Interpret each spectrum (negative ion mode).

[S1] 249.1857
strong (>30%): 249.1861 [C16H25O2- precursor]
medium (5-30%): 59.0123 205.1596 [C14H21O- (C2H4O lost)]
weak (<5%): 81.0324 87.0072 115.0024
Interpretation: Likely formula C16H26O2 ([M-H]-, ion C16H25O2-). Confidence 0.98. CE 27.5.
Ranked candidates for C16H26O2 [M-H]-: Triton X-100, CC(C)(C)CC(C)(C)c1ccc(OCCO)cc1: 0.34; something else: 0.66

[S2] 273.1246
strong (>30%): 225.0667 [C13H9N2O2- (C2H8O lost)] 255.1138 [C15H15N2O2- (H2O lost)]
medium (5-30%): 59.0123 136.0388 136.0757 138.0547 201.0786 211.0507 212.1078 [C14H14NO- (CH3NO2 lost)] 215.0948 226.0747 [C13H10N2O2-•] 230.1169 240.0904 [C14H12N2O2-•] 273.1265 [C15H17N2O3- precursor]
weak (<5%): 110.0237 110.0597 132.9272 134.0600 147.0321 162.0544 182.0603 183.0688 197.0697 197.0853 212.0583 213.0661 227.0814 239.0828 256.1183
Interpretation: Likely formula C15H18N2O3 ([M-H]-, ion C15H17N2O3-). Confidence 0.98. CE 27.5.

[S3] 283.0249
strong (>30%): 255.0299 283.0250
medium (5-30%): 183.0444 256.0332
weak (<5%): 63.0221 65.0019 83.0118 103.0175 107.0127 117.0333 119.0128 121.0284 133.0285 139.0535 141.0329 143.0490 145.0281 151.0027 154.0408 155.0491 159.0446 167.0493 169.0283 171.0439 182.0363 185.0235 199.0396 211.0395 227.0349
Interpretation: Likely formula C15H8O6 ([M-H]-, ion C15H7O6-). Confidence 0.97. CE 27.5.
Ranked candidates for C15H8O6 [M-H]-: dehydrokaempferol, O=c1c(O)c(-c2c#cc(O)cc2)oc2cc(O)cc(O)c12: 0.11; O=C1C=CC(c2oc3cc(O)ccc3c(=O)c2O)=CC1=O: 0.07; something else: 0.82

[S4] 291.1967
strong (>30%): 291.1968 [C18H27O3- precursor]
medium (5-30%): 165.1275 247.2067 [C17H27O- (CO2 lost)] 273.1866 [C18H25O2- (H2O lost)]
weak (<5%): 50.0014 59.0123 119.0488 121.0283 125.0598 148.0887 150.1037 163.1119 166.1300 166.9420 191.1424 192.9588 209.0441 248.2101 249.9088
Interpretation: C18H28O3, seen as [M-H]-. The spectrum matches FA 18:4+1O, CCC=CCC1C(=O)C=CC1CCCCCCCC(=O)O (MSI level 2). Isomers are not excluded. CE 27.5.

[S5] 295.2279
strong (>30%): 295.2279 [C18H31O3- precursor]
medium (5-30%): 195.1384 277.2174 [C18H29O2- (H2O lost)]
weak (<5%): 57.0331 59.0125 113.0959 179.1432 181.1225 196.1428 278.2206
Interpretation: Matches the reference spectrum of FA 18:2;O: C18H32O3, ion [M-H]-. CE 27.5.

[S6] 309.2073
strong (>30%): 291.1968 [C18H27O3- (H2O lost)] 309.2072 [C18H29O4- precursor]
medium (5-30%): 59.0125
weak (<5%): 77.8701 83.0489 95.0486 96.9586 97.0648 104.0345 113.0956 115.0752 125.0598 126.0671 151.0388 151.0752 152.0829 165.1274 167.1433 181.1230 [C11H17O2- (C7H12O2 lost)] 181.1363 183.1387 190.0987 195.1381 209.1542 [C13H21O2- (C5H8O2 lost)] 211.1337 [C12H19O3- (C6H10O lost)] 221.1546 [C14H21O2- (C4H8O2 lost)] 240.1362 241.1426 242.1007 247.2070 [C17H27O- (CH2O3 lost)] 252.1001 265.1818 273.1864 [C18H25O2- (2 H2O lost)] 281.2119 [C17H29O3- (CO lost)] 292.2003
Interpretation: The ion is C18H29O4-. Confidence 0.99. CE 27.5.

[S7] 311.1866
strong (>30%): 267.1967 [C16H27O3- (CO2 lost)] 293.1762 [C17H25O4- (H2O lost)] 311.1870 [C17H27O5- precursor]
medium (5-30%): 59.0125 275.1667 [C17H23O3- (2 H2O lost)]
weak (<5%): 128.1657 131.8300 165.0795 167.1434 168.9139 170.8834 170.9095 223.2071 249.1865 [C16H25O2- (CH2O3 lost)] 279.3084 293.2071
Interpretation: Likely formula C17H28O5 ([M-H]-, ion C17H27O5-). Confidence 0.97. CE 27.5.
Ranked candidates for C17H28O5 [M-H]-: 11-(2-hydroxy-3,4-dimethyl-5-oxofuran-2-yl)undecanoic acid, CC1=C(C)C(O)(CCCCCCCCCCC(=O)O)OC1=O: 0.35; something else: 0.65

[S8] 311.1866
strong (>30%): 223.2063 [C15H27O- (C2O4 lost)] 267.1967 [C16H27O3- (CO2 lost)]
medium (5-30%): 249.1860 [C16H25O2- (CH2O3 lost)] 311.1861 [C17H27O5- precursor]
weak (<5%): 59.0123 71.0487 129.0903 139.1112 167.1430 168.9132 171.1020 181.1230 197.1176 199.1342 207.1747 211.1334 221.1917 224.2097 268.2003 293.1759 [C17H25O4- (H2O lost)] 293.2124
Interpretation: Likely formula C17H28O5 ([M-H]-, ion C17H27O5-). Confidence 0.98. CE 27.5.
Ranked candidates for C17H28O5 [M-H]-: 11-(2-hydroxy-3,4-dimethyl-5-oxofuran-2-yl)undecanoic acid, CC1=C(C)C(O)(CCCCCCCCCCC(=O)O)OC1=O: 0.30; COC(C)(C)CCCC(C)CC=C(C(=O)O)C(C)=CC(=O)O: 0.07; something else: 0.63

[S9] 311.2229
strong (>30%): 311.2227 [C18H31O4- precursor]
medium (5-30%): 59.0123 129.0907 197.1178 [C11H17O3- (C7H14O lost)] 199.1338 [C11H19O3- (C7H12O lost)] 211.1334 [C12H19O3- (C6H12O lost)] 223.2063 [C15H27O- (C3H4O3 lost)] 267.1973 [C16H27O3- (C2H4O lost)] 293.2126 [C18H29O3- (H2O lost)]
weak (<5%): 50.0570 57.0328 62.9859 65.9653 99.0800 100.8823 113.0953 145.0513 [C6H9O4- (C12H22 lost)] 167.1438 [C11H19O- (C7H12O3 lost)] 168.9135 169.1228 [C10H17O2- (C8H14O2 lost)] 181.1220 183.1390 [C11H19O2- (C7H12O2 lost)] 193.1223 240.1289 247.1692 263.8525 293.1838 294.2151
Interpretation: Likely formula C18H32O4 ([M-H]-, ion C18H31O4-). Confidence 0.99. CE 27.5.

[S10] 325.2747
strong (>30%): 325.2750 [C20H37O3- precursor]
medium (5-30%): 183.0114 265.2538 [C18H33O- (C2H4O2 lost)] 281.2852 [C19H37O- (CO2 lost)] 307.2646 [C20H35O2- (H2O lost)]
weak (<5%): 57.0331 59.0123 60.9916 69.0331 79.0179 80.0252 81.0331 109.0643 119.0489 134.0463 170.0022 184.0176 197.0274 263.2376 266.2577 282.2880 308.2681
Interpretation: The ion is C20H37O3-. Confidence 1.00. CE 27.5.

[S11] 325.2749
strong (>30%): 325.2749 [C20H37O3- precursor]
medium (5-30%): 183.0114 265.2538 [C18H33O- (C2H4O2 lost)] 281.2853 [C19H37O- (CO2 lost)] 307.2643 [C20H35O2- (H2O lost)]
weak (<5%): 57.0330 59.0124 60.9916 69.0329 79.9559 80.0252 81.0331 109.0646 119.0488 163.1117 170.0028 184.0187 197.0270 263.2389 [C18H31O- (C2H6O2 lost)] 266.2564 282.2886 308.2680
Interpretation: The ion is C20H37O3-. Confidence 1.00. CE 27.5.

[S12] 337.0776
strong (>30%): 337.0779 [C12H17O11- precursor]
medium (5-30%): 113.9945 115.0024 174.0160 277.0564 [C10H13O9- (C2H4O2 lost)]
weak (<5%): 59.0123 68.9967 69.0332 71.0123 73.0280 75.0074 83.0122 85.0282 87.0073 89.0225 95.0124 99.0073 101.0231 111.0072 113.0231 127.0027 129.0180 139.0028 141.0184 157.0132 169.0132 175.0232 278.0599
Interpretation: [M-H]- of ascorbyl glucoside (C12H18O11); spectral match. O=C1OC(C(O)CO)C(O)=C1OC1OC(CO)C(O)C(O)C1O No standard was run, so an isomer is possible. CE 27.5.

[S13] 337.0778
strong (>30%): 337.0779 [C12H17O11- precursor]
medium (5-30%): 85.0281 113.0232 113.9945 115.0025 157.0134 174.0160 277.0566 [C10H13O9- (C2H4O2 lost)]
weak (<5%): 57.0333 58.9229 59.0125 68.9967 71.0122 72.9918 73.0282 75.0073 83.0124 87.0075 89.0229 95.0127 96.9920 99.0073 101.0229 111.0074 113.9634 127.0024 129.0181 139.0026 141.0178 169.0135 175.0238 278.0592
Interpretation: Putatively ascorbyl glucoside (C12H18O11, [M-H]-): O=C1OC(C(O)CO)C(O)=C1OC1OC(CO)C(O)C(O)C1O Stereochemistry is not determined. CE 27.5.

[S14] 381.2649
strong (>30%): 277.1809 [C17H25O3- (C5H12O2 lost)] 295.1914 [C17H27O4- (C5H10O lost)]
medium (5-30%): 59.0124 217.0024 279.1964 [C17H27O3- (C5H10O2 lost)] 363.2543 [C22H35O4- (H2O lost)]
weak (<5%): 149.0600 151.0750 170.0579 174.9918 199.1333 233.1902 235.2069 251.2017 278.1842 296.1942 307.1699 313.6632 366.1838 381.2652 [C22H37O5- precursor]
Interpretation: Likely formula C22H38O5 ([M-H]-, ion C22H37O5-). Confidence 0.99. CE 27.5.

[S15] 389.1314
strong (>30%): 128.0341
medium (5-30%): 70.0284 96.0077 109.0394 113.0343 114.0183 127.0501 131.0450 145.0608 224.0672 [C9H10N3O4- (C5H11NO5 lost)] 242.0780 [C9H12N3O5- (C5H9NO4 lost)] 260.0890 [C9H14N3O6- (C5H7NO3 lost)] 371.1209 [C14H19N4O8- (H2O lost)] 389.1309 [C14H21N4O9- precursor]
weak (<5%): 71.0125 71.0238 72.0078 74.0235 82.0285 84.0441 95.0236 101.0707 112.0390 128.0724 129.0372 189.0870 194.0929 199.0710 212.1029 216.0980 238.0828 243.0616 256.0948 274.1058 353.1100 372.1044
Interpretation: Likely formula C14H22N4O9 ([M-H]-, ion C14H21N4O9-). Confidence 1.00. CE 27.5.

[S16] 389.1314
strong (>30%): 128.0341
medium (5-30%): 70.0284 96.0077 109.0394 113.0343 114.0184 127.0501 131.0450 145.0607 224.0672 242.0782 [C9H12N3O5- (C5H9NO4 lost)] 260.0889 [C9H14N3O6- (C5H7NO3 lost)] 371.1209 [C14H19N4O8- (H2O lost)] 389.1316 [C14H21N4O9- precursor]
weak (<5%): 58.0284 71.0123 82.0283 84.0441 86.0232 95.0236 101.0707 112.0391 128.0727 129.0375 146.0445 155.0815 181.0612 194.0926 212.1033 216.0990 238.0825 243.0615 256.0937 274.1051 353.1118 372.1024
Interpretation: Likely formula C14H22N4O9 ([M-H]-, ion C14H21N4O9-). Confidence 1.00. CE 27.5.

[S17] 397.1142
strong (>30%): 134.0361 [C6H4N3O-] 149.0597 [C7H7N3O-•] 193.0499 [C11H10FS-]
medium (5-30%): 178.0263 [C10H7FS-•]
weak (<5%): 59.0124 134.0761 135.0393 137.0231 150.0630 194.0533 235.0608 397.1141 [C20H18FN4O2S- precursor]
Interpretation: Level 4: C20H19FN4O2S | [M-H]-. CE 27.5.

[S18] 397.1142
strong (>30%): 134.0361 [C6H4N3O-] 178.0262 [C10H7FS-•] 193.0499 [C11H10FS-]
medium (5-30%): 137.0232 149.0596 [C7H7N3O-•]
weak (<5%): 121.0281 133.0282 135.0394 139.0388 150.0307 179.0301 192.9765 194.0531
Interpretation: Best formula C20H19FN4O2S as [M-H]-; not identified further. CE 27.5.

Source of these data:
Study organism: Physcomitrium patens
Instrument: Q Exactive
Dataset: Reference metabolome of Physcomitrium patens, several tissues, redundant spectra removed
